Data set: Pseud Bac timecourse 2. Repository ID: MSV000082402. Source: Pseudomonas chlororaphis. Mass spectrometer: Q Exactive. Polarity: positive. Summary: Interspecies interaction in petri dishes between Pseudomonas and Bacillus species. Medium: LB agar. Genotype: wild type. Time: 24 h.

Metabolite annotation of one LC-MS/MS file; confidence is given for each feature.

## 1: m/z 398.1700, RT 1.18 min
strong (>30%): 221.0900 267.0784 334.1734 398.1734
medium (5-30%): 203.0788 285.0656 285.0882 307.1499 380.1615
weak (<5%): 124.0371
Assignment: Likely formula C16H29N3O5S ([M+Na]+, ion C16H29N3NaO5S+).
Ranked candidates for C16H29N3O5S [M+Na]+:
  CC(C)CC(NC(=O)C1CCCN1C(=O)C(N)CCS(C)=O)C(=O)O (in silico) (0.09)
  CCC(C)C(NC(=O)C1CCCN1C(=O)C(N)CCS(C)=O)C(=O)O (in silico) (0.07)
  none of these (0.84)
Peak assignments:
  124.0371 C4H7NNaO2+
  203.0788 C9H12N2NaO2+
  221.0900 C9H14N2NaO3+
  267.0784 C10H16N2NaO3S+
  285.0882 C10H18N2NaO4S+
  307.1499 C13H22N3NaO4+•
  334.1734 C15H25N3NaO4+
  380.1615 C16H27N3NaO4S+
  398.1734 precursor

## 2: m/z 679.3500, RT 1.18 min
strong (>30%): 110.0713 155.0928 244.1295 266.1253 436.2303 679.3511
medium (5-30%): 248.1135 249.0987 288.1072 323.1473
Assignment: Likely formula C29H46N10O9 ([M+H]+, ion C29H47N10O9+). Class: Polypeptides.
Ranked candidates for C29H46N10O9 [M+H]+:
  CC(C)CC(NC(=O)CNC(=O)C(CCC(N)=O)NC(=O)C(N)Cc1cnc[nH]1)C(=O)N1CCCC1C(=O)NC(CCC(N)=O)C(=O)O (0.30)
  CCC(C)C(NC(=O)CNC(=O)C(CCC(N)=O)NC(=O)C(N)Cc1cnc[nH]1)C(=O)N1CCCC1C(=O)NC(CCC(N)=O)C(=O)O (in silico) (0.05)
  none of these (0.65)
Peak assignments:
  110.0713 C5H8N3+
  155.0928 C6H11N4O+
  244.1295 C10H18N3O4+
  249.0987 C11H13N4O3+
  266.1253 C11H16N5O3+
  288.1072 C12H18NO7+
  679.3511 precursor

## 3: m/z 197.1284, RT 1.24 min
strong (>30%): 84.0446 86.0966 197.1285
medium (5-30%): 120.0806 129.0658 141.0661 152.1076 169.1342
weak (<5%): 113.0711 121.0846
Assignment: Ion formula C10H17N2O2+; adduct and structure open. Class: Carboxylic acids and derivatives.
Ranked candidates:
  N-(2-hydroxy-3-methylbutyl)-5-oxopyrrolidine-2-carboxamide, CC(C)C(O)CNC(=O)C1CCC(=O)N1 as [M+H-H2O]+ (0.06)
  Fasoracetam, O=C1CCC(C(=O)N2CCCCC2)N1 as [M+H]+ (0.06)
  N-(3-hydroxypentyl)-5-oxopyrrolidine-2-carboxamide, CCC(O)CCNC(=O)C1CCC(=O)N1 as [M+H-H2O]+ (0.03)
  none of these (0.85)
Peak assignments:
  84.0446 C4H6NO+
  86.0966 C5H12N+
  120.0806 C8H10N+
  129.0658 C5H9N2O2+
  141.0661 C6H9N2O2+
  152.1076 C9H14NO+
  169.1342 C9H17N2O+
  197.1285 precursor

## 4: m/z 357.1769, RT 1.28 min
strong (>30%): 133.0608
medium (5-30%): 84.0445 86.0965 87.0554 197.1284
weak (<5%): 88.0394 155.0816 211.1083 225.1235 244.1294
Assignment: Likely formula C15H24N4O6 ([M+H]+, ion C15H25N4O6+).
Ranked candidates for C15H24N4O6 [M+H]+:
  CC(C)CC(NC(=O)C1CCC(=O)N1)C(=O)NC(CC(N)=O)C(=O)O (in silico) (0.06)
  CCC(C)C(NC(=O)C1CCC(=O)N1)C(=O)NC(CC(N)=O)C(=O)O (in silico) (0.05)
  none of these (0.89)
Peak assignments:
  84.0445 C4H6NO+
  86.0965 C5H12N+
  87.0554 C3H7N2O+
  88.0394 C3H6NO2+
  133.0608 C4H9N2O3+
  197.1284 C10H17N2O2+
  225.1235 C11H17N2O3+

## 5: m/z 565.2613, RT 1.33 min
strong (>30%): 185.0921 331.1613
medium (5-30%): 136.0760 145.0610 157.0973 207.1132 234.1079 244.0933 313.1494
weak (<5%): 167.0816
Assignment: Likely formula C25H36N6O9 ([M+H]+, ion C25H37N6O9+). Class: Polypeptides.
Ranked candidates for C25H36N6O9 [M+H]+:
  CC(N)C(=O)NC(Cc1ccc(O)cc1)C(=O)N1CCCC1C(=O)NC(CO)C(=O)NCC(=O)NC(C)C(=O)O (in silico) (0.10)
  CC(NC(=O)CNC(=O)C(CO)NC(=O)C1CCCN1C(=O)C(C)NC(=O)C(N)Cc1ccc(O)cc1)C(=O)O (in silico) (0.03)
  none of these (0.87)
Peak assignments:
  136.0760 C8H10NO+
  145.0610 C5H9N2O3+
  157.0973 C7H13N2O2+
  167.0816 C8H11N2O2+
  185.0921 C8H13N2O3+
  207.1132 C11H15N2O2+
  234.1079 C8H16N3O5+
  244.0933 C9H14N3O5+
  331.1613 C13H23N4O6+

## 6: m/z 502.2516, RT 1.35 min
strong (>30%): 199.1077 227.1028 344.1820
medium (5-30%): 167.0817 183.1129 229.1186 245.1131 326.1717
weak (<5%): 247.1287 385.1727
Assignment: Likely formula C21H35N5O9 ([M+H]+, ion C21H36N5O9+). Class: Polypeptides.
Ranked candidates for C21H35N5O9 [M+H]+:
  CC(N)C(=O)NC(CO)C(=O)N1CCCC1C(=O)NC(CCC(=O)O)C(=O)NC(C(=O)O)C(C)C (in silico) (0.18)
  none of these (0.82)
Peak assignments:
  167.0817 C8H11N2O2+
  183.1129 C9H15N2O2+
  199.1077 C9H15N2O3+
  227.1028 C10H15N2O4+
  229.1186 C10H17N2O4+
  245.1131 C10H17N2O5+
  326.1717 C15H24N3O5+
  344.1820 C15H26N3O6+
  385.1727 C16H25N4O7+

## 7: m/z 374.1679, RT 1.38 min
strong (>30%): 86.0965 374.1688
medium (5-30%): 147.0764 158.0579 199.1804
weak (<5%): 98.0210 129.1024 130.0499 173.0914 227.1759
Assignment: Likely formula C17H25N3O5 ([M+Na]+, ion C17H25N3NaO5+).
Ranked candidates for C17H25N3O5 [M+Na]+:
  Tyr-Leu-Gly, CC(C)CC(NC(=O)C(N)Cc1ccc(O)cc1)C(=O)NCC(=O)O (0.10)
  none of these (0.90)
Peak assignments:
  86.0965 C5H12N+
  98.0210 C2H5NNaO2+
  129.1024 C6H13N2O+
  130.0499 C5H8NO3+
  147.0764 C5H11N2O3+
  158.0579 C8H9NNaO+
  173.0914 C7H13N2O3+
  199.1804 C11H23N2O+
  227.1759 C12H23N2O2+
  374.1688 precursor

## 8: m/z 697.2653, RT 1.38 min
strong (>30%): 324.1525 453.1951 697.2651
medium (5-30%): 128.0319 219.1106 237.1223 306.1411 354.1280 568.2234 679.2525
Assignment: Likely formula C27H42N6O14 ([M+Na]+, ion C27H42N6NaO14+).
Peak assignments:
  128.0319 C3H7NNaO3+
  219.1106 C10H16N2NaO2+
  237.1223 C10H15N5O2+•
  306.1411 C10H20N5O6+
  568.2234 C22H35N5NaO11+
  679.2525 C27H40N6NaO13+
  697.2651 precursor

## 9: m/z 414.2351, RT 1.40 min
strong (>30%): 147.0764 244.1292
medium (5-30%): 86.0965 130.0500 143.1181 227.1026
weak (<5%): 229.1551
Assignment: Likely formula C18H31N5O6 ([M+H]+, ion C18H32N5O6+). Class: Polypeptides.
Ranked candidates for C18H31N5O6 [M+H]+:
  CC(C)CC(NC(=O)CN)C(=O)N1CCCC1C(=O)NC(CCC(N)=O)C(=O)O (in silico) (0.06)
  CCC(C)C(NC(=O)CN)C(=O)N1CCCC1C(=O)NC(CCC(N)=O)C(=O)O (in silico) (0.05)
  none of these (0.89)
Peak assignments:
  86.0965 C5H12N+
  130.0500 C5H8NO3+
  143.1181 C7H15N2O+
  147.0764 C5H11N2O3+
  227.1026 C10H15N2O4+
  244.1292 C10H18N3O4+

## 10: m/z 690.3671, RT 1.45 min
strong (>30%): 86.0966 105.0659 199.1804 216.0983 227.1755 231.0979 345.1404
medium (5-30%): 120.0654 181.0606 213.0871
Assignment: Likely formula C29H51N7O12 ([M+H]+, ion C29H52N7O12+).
Peak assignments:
  86.0966 C5H12N+
  105.0659 C3H9N2O2+
  120.0654 C4H10NO3+
  181.0606 C8H9N2O3+
  199.1804 C11H23N2O+
  213.0871 C9H13N2O4+
  216.0983 C8H14N3O4+
  227.1755 C12H23N2O2+
  231.0979 C9H15N2O5+

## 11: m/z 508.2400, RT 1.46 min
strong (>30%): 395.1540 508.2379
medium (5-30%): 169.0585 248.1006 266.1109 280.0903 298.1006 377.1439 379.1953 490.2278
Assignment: Likely formula C21H35N5O8 ([M+Na]+, ion C21H35N5NaO8+).
Peak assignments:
  169.0585 C5H10N2NaO3+
  248.1006 C10H15N3NaO3+
  266.1109 C10H17N3NaO4+
  280.0903 C10H15N3NaO5+
  377.1439 C15H22N4NaO6+
  379.1953 C16H28N4NaO5+
  395.1540 C15H24N4NaO7+
  490.2278 C21H33N5NaO7+
  508.2379 precursor

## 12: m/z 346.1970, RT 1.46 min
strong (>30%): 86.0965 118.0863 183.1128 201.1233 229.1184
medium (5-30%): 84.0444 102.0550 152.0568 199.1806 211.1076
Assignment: Likely formula C15H27N3O6 ([M+H]+, ion C15H28N3O6+). Class: Polypeptides.
Ranked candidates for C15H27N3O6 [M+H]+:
  Glu-Val-Val, CC(C)C(NC(=O)C(NC(=O)C(N)CCC(=O)O)C(C)C)C(=O)O (0.45)
  Val-Glu-Val, CC(C)C(N)C(=O)NC(CCC(=O)O)C(=O)NC(C(=O)O)C(C)C (0.04)
  Leu-Asp-Val, CC(C)CC(N)C(=O)NC(CC(=O)O)C(=O)NC(C(=O)O)C(C)C (0.03)
  none of these (0.48)
Peak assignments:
  84.0444 C4H6NO+
  86.0965 C5H12N+
  102.0550 C4H8NO2+
  118.0863 C5H12NO2+
  183.1128 C9H15N2O2+
  199.1806 C11H23N2O+
  201.1233 C9H17N2O3+
  211.1076 C10H15N2O3+
  229.1184 C10H17N2O4+
